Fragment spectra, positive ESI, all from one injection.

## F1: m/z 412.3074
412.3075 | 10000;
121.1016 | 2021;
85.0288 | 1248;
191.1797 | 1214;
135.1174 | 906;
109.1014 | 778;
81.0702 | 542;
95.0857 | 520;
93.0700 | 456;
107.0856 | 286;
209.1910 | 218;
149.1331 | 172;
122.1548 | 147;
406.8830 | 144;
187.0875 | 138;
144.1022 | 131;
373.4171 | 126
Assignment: Assigned ions: 191.1797 C14H23+, 135.1174 C10H15+, 121.1016 C9H13+, 109.1014 C8H13+, 85.0288 C4H5O2+, 81.0702 C6H9+. [M+H]+ of CAR 16:2;O, C23H41NO5 (rule-based lipid annotation). Retention 50 s.

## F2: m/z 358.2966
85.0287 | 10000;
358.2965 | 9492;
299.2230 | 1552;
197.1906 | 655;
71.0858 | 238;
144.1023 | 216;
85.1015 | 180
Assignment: Level 3: CAR 13:0 | C20H39NO4 | [M+H]+. Retention 51 s.

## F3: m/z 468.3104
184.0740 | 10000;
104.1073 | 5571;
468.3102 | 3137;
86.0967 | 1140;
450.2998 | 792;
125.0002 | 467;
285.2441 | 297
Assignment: LPC 14:0, C22H46NO7P, [M+H]+; lysophosphatidylcholine by its class-specific fragments. Retention 52 s.

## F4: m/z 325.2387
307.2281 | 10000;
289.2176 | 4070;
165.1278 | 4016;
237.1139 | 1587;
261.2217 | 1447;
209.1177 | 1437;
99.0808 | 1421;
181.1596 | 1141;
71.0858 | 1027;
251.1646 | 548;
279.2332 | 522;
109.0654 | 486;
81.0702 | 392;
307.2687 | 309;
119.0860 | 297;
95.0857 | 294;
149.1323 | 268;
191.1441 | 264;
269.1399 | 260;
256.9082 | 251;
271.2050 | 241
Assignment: Likely formula C19H32O4 ([M+H]+, ion C19H33O4+). Confidence 0.90. Retention 52 s.

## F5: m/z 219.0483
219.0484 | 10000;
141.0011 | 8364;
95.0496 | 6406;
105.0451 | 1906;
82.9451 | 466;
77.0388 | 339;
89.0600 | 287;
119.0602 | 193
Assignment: Peaks explained: 141.0011 C6H5O2S+, 95.0496 C6H7O+, 77.0388 C6H5+. Ion formula C12H11O2S+; adduct and structure open. Class: Benzene and substituted derivatives. Confidence 1.00. Retention 53 s.

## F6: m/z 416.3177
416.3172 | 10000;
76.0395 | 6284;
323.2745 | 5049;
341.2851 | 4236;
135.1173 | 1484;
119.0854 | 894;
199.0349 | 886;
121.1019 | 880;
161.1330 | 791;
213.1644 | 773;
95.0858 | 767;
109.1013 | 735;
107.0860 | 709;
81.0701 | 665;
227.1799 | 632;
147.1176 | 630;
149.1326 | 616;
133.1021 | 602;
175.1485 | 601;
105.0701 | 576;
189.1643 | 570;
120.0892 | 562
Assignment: Ion formula C26H42NO3+; adduct and structure open. Class: Steroids and steroid derivatives. Confidence 1.00. Retention 53 s.

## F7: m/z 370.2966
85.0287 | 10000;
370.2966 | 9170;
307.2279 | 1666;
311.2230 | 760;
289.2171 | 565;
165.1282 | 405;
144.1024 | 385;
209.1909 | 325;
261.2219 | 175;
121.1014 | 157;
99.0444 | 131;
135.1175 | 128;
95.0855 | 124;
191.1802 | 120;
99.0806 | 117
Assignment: [M+H]+ of CAR 14:1, C21H39NO4 (rule-based lipid annotation). Double-bond position and branching are not determined. Retention 54 s.

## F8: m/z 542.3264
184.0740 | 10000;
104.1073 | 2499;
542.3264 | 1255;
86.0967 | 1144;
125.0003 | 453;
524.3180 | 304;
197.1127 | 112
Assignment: Level 3: LPC 20:5 | C28H48NO7P | [M+H]+. Retention 54 s.

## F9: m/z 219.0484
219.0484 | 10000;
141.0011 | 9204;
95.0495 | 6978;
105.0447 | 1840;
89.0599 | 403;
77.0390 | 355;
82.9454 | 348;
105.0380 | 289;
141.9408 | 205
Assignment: Peaks explained: 141.0011 C6H5O2S+, 95.0495 C6H7O+. Ion formula C12H11O2S+; adduct and structure open. Class: Benzene and substituted derivatives. Confidence 1.00. Retention 56 s.

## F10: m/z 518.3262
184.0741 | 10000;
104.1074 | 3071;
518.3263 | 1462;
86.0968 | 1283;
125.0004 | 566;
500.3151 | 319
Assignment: LPC 18:3, C26H48NO7P, [M+H]+; lysophosphatidylcholine by its class-specific fragments. Retention 56 s.

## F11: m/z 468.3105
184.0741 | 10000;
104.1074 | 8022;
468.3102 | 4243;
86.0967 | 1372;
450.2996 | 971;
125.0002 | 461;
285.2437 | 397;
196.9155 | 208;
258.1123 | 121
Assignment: Fragment formulas: 184.0741 C5H15NO4P+, 104.1074 C5H14NO+. lysophosphatidylcholine; LPC 14:0; C22H46NO7P; [M+H]+. Retention 57 s.

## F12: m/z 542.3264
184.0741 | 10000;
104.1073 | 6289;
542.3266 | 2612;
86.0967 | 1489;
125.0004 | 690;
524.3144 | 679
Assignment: [M+H]+ of LPC 20:5, C28H48NO7P (rule-based lipid annotation). Retention 57 s.

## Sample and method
Species: Homo sapiens
MS platform: Thermo Q Exactive Plus Orbitrap
Preparation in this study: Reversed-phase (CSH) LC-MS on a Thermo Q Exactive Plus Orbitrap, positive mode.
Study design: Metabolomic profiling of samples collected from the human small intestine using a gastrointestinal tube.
Title: ST001794 GI tube dataset CSHpos
